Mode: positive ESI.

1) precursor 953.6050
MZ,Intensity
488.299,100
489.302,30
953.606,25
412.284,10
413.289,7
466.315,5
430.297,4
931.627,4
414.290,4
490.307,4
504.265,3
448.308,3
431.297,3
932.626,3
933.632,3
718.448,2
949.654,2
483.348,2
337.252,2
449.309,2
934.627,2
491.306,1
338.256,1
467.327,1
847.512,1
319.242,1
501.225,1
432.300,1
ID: Ion formula C52H86N2NaO12+; adduct and structure open. Elutes at 5.6 min.

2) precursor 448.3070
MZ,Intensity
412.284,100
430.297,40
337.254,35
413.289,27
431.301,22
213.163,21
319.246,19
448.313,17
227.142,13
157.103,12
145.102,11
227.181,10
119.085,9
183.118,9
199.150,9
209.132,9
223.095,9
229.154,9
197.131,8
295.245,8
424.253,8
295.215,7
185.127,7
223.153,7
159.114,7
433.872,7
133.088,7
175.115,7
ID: Ion formula C26H42NO5+; adduct and structure open. Class: Steroids and steroid derivatives. Elutes at 5.7 min.
Assigned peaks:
  119.085 C9H11+
  145.102 C11H13+
  157.103 C12H13+
  183.118 C14H15+
  197.131 C15H17+
  199.150 C15H19+
  209.132 C16H17+
  213.163 C16H21+
  223.095 C12H15O4+
  223.153 C10H23O5+
  227.142 C16H19O+
  227.181 C17H23+
  295.245 C22H31+
  319.246 C17H35O5+
  337.254 C24H33O+
  412.284 C26H38NO3+
  430.297 C26H40NO4+

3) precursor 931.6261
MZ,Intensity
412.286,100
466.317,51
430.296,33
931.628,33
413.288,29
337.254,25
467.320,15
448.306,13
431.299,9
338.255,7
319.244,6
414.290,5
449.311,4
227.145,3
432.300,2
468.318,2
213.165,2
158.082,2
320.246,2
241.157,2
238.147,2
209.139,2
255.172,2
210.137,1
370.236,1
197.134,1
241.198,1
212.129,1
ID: Ion formula C52H87N2O12+; adduct and structure open. Class: Steroids and steroid derivatives. Elutes at 5.7 min.
Assigned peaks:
  319.244 C24H31+
  337.254 C24H33O+
  338.255 C16H36NO6+
  412.286 C26H38NO3+
  430.296 C26H40NO4+
  448.306 C26H42NO5+
  466.317 C26H44NO6+
  931.628 C52H87N2O12+ precursor

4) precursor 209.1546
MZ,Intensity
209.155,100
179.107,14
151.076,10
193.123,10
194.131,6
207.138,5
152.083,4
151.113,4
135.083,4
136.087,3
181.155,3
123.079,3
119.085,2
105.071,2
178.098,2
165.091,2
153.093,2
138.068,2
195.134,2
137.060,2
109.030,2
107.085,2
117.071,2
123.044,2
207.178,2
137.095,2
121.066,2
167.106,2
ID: C13H21O2+; most likely C13H20O2 as [M+H]+. No structure assigned. Elutes at 6.2 min.
Assigned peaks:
  105.071 C8H9+
  107.085 C8H11+
  119.085 C9H11+
  121.066 C8H9O+
  123.044 C7H7O2+
  123.079 C8H11O+
  137.060 C8H9O2+
  137.095 C9H13O+
  151.076 C9H11O2+
  151.113 C10H15O+
  153.093 C9H13O2+
  165.091 C10H13O2+
  167.106 C10H15O2+
  179.107 C11H15O2+
  193.123 C12H17O2+
  209.155 C13H21O2+ precursor

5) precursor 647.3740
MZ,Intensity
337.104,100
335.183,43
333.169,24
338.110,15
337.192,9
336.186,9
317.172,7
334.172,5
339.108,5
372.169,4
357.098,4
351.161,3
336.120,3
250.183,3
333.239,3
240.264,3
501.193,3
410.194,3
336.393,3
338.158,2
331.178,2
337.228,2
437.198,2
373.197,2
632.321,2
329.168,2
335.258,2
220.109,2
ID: No confident match or formula. Elutes at 6.7 min.

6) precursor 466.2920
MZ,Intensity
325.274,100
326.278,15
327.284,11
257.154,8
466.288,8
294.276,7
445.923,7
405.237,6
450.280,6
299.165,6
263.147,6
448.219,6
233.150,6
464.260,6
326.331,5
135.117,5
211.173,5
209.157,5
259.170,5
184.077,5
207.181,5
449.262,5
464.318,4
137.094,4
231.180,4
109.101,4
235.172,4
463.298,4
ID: Level 3: LPE 17:1 | C22H44NO7P | [M+H]+. Elutes at 7.3 min.
Assigned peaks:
  109.101 C8H13+
  135.117 C10H15+
  184.077 C12H10NO+
  325.274 C20H37O3+

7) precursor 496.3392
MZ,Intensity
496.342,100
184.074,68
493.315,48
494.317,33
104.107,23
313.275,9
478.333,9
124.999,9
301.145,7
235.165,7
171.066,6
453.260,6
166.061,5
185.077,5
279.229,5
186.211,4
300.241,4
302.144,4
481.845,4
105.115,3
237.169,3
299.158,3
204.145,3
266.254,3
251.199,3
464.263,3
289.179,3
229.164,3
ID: LPC 16:0, C24H50NO7P, [M+H]+; lysophosphatidylcholine by its class-specific fragments. The spectrum gives chain length, not branching or attachment site. Elutes at 7.6 min.
Assigned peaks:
  104.107 C5H14NO+
  124.999 C2H6O4P+
  171.066 C8H11O4+
  184.074 C5H15NO4P+
  251.199 C16H27O2+
  313.275 C19H37O3+
  478.333 C24H49NO6P+
  496.342 C24H51NO7P+ precursor

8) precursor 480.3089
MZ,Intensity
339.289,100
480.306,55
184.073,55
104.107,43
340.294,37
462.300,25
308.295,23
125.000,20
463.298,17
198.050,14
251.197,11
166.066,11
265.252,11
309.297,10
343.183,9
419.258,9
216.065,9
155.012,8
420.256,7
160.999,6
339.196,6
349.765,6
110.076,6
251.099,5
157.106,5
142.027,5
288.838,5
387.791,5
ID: Ion formula C23H47NO7P+; adduct and structure open. Elutes at 7.7 min.
Assigned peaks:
  104.107 C5H14NO+
  125.000 C2H6O4P+
  142.027 C2H9NO4P+
  155.012 C3H8O5P+
  166.066 C12H8N+
  184.073 C5H15NO4P+
  265.252 C18H33O+
  308.295 C20H38NO+
  339.196 C15H32O6P+
  339.289 C21H39O3+
  419.258 C21H40O6P+
  462.300 C23H45NO6P+
  480.306 C23H47NO7P+ precursor

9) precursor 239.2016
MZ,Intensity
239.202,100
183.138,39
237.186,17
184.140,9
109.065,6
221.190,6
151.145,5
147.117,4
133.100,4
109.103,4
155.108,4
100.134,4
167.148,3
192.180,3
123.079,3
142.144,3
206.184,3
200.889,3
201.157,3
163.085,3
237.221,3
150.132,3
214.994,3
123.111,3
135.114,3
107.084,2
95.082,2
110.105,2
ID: Ion formula C15H27O2+; adduct and structure open. Elutes at 8.3 min.
Assigned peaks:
  109.065 C7H9O+
  155.108 C9H15O2+
  183.138 C11H19O2+
  221.190 C15H25O+
  239.202 C15H27O2+ precursor

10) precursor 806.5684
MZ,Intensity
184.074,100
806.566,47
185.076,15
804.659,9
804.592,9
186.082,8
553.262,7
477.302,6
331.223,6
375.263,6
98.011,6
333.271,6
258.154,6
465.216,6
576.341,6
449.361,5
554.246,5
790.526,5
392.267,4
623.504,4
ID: [M+H]+ of PC 38:6, C46H80NO8P (rule-based lipid annotation). Only the total of carbons and double bonds is known. Elutes at 9.2 min.
Assigned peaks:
  184.074 C5H15NO4P+
  449.361 C28H49O4+
  576.341 C32H51NO6P+
  806.566 C46H81NO8P+ precursor

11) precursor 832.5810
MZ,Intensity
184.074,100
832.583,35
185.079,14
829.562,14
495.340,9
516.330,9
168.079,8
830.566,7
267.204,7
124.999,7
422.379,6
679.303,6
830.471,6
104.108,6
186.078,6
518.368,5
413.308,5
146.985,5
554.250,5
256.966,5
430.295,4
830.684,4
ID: C48H83NO8P+; most likely C48H82NO8P as [M+H]+. No structure assigned. Elutes at 9.5 min.
Assigned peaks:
  104.108 C5H14NO+
  146.985 C4H4O4P+
  168.079 C5H15NO3P+
  184.074 C5H15NO4P+
  832.583 C48H83NO8P+ precursor

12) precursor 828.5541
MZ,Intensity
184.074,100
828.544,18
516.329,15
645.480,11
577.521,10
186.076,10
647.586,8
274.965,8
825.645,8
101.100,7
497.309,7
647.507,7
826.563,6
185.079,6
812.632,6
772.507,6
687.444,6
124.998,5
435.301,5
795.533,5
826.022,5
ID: Lipid: PC 40:9 (C48H78NO8P, [M+H]+). Sum composition; the individual chains are not resolved. Elutes at 9.5 min.
Assigned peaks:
  184.074 C5H15NO4P+
  186.076 C8H12NO4+
  435.301 C26H44O3P+
  577.521 C37H69O4+
  687.444 C40H64O7P+

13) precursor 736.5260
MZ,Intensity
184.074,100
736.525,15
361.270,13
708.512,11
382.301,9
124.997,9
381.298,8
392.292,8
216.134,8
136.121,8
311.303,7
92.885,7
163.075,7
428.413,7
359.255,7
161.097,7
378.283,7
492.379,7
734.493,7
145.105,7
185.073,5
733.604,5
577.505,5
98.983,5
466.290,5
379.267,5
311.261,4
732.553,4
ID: Level 3: PC O-34:6 | C42H74NO7P | [M+H]+. Elutes at 9.8 min.
Assigned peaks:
  161.097 C11H13O+
  163.075 C10H11O2+
  184.074 C5H15NO4P+
  381.298 C23H41O4+
  428.413 C26H54NO3+
  466.290 C22H45NO7P+
  492.379 C26H55NO5P+
  736.525 C42H75NO7P+ precursor

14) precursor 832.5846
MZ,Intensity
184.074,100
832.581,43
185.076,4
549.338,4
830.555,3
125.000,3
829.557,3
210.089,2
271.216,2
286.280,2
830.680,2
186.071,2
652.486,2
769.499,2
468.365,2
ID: phosphatidylcholine; PC 40:7; C48H82NO8P; [M+H]+. Elutes at 10.0 min.
Assigned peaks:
  184.074 C5H15NO4P+
  832.581 C48H83NO8P+ precursor

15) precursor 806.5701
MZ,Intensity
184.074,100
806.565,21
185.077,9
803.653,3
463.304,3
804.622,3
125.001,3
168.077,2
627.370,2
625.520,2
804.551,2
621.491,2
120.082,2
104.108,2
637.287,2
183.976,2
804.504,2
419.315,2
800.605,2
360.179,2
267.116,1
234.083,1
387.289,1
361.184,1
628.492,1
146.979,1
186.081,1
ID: [M+H]+ of PC 38:6, C46H80NO8P (rule-based lipid annotation). Elutes at 10.1 min.
Assigned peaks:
  184.074 C5H15NO4P+
  806.565 C46H81NO8P+ precursor

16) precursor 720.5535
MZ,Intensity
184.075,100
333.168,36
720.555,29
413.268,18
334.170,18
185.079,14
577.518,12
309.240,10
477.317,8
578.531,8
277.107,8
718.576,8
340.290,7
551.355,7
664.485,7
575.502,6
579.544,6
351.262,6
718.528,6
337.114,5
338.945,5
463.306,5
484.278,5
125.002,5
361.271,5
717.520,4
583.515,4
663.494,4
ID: phosphatidylcholine; PC 31:0; C39H78NO8P; [M+H]+. Only the total of carbons and double bonds is known. Elutes at 10.4 min.
Assigned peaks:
  413.268 C19H42O7P+
  575.502 C37H67O4+
  577.518 C37H69O4+
  578.531 C33H73NO4P+
  663.494 C36H72O8P+
  720.555 C39H79NO8P+ precursor

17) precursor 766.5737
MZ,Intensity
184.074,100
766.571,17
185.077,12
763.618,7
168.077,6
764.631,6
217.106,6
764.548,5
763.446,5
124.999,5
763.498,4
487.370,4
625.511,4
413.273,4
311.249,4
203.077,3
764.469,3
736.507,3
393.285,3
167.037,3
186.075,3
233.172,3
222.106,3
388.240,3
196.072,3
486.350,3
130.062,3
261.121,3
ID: Lipid: PC O-36:5 (C44H80NO7P, [M+H]+). Elutes at 10.5 min.
Assigned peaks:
  124.999 C2H6O4P+
  184.074 C5H15NO4P+
  766.571 C44H81NO7P+ precursor

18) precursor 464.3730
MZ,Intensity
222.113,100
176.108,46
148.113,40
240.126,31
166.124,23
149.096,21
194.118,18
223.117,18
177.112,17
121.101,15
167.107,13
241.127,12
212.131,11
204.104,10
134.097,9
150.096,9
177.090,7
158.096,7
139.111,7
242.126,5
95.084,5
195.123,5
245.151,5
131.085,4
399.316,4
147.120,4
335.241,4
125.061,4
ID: Ion formula C28H50NO4+; adduct and structure open. Elutes at 10.6 min.
Assigned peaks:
  95.084 C7H11+
  121.101 C9H13+
  131.085 C10H11+
  134.097 C9H12N+
  139.111 C9H15O+
  148.113 C10H14N+
  149.096 C10H13O+
  158.096 C11H12N+
  166.124 C10H16NO+
  167.107 C10H15O2+
  176.108 C11H14NO+
  194.118 C11H16NO2+
  204.104 C12H14NO2+
  222.113 C12H16NO3+

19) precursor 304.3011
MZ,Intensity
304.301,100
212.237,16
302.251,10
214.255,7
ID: Ion formula C21H38N+; adduct and structure open. Class: Benzene and substituted derivatives. Elutes at 10.6 min.
Assigned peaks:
  212.237 C14H30N+
  214.255 C14H32N+
  304.301 C21H38N+ precursor

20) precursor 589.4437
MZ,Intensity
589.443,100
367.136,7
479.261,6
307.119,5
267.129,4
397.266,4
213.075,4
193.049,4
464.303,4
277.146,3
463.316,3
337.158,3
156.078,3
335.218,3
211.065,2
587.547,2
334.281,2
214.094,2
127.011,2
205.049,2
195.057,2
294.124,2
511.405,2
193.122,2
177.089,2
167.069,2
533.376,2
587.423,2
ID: No annotation. Elutes at 10.8 min.

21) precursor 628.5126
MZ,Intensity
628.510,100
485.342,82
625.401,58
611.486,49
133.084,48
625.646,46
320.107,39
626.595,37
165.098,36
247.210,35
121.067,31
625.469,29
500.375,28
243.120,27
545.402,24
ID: Not annotated. Elutes at 10.9 min.

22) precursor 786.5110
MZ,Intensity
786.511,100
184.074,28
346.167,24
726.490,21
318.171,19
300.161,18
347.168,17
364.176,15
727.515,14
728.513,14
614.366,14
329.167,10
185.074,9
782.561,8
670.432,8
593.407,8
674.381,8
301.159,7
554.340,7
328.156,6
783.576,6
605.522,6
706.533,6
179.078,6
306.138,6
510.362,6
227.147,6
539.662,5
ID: Formula only (level 4): ion C45H73NO8P+; adduct uncertain. Elutes at 10.9 min.
Assigned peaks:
  184.074 C5H15NO4P+
  300.161 C18H22NO3+
  318.171 C18H24NO4+
  328.156 C19H22NO4+
  346.167 C19H24NO5+
  554.340 C33H49NO4P+
  674.381 C37H57NO8P+
  726.490 C43H69NO6P+
  786.511 C45H73NO8P+ precursor

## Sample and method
Species: Tunicata
Acquired on: Bruker Maxis qTOF
Study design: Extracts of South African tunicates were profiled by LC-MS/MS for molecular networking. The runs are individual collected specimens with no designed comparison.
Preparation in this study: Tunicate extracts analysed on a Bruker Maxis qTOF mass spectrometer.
Sample: material: tunicate extract; method: Bruker Maxis qTOF; setting: South Africa marine collection
Study: South African Tunicate Collection
MassIVE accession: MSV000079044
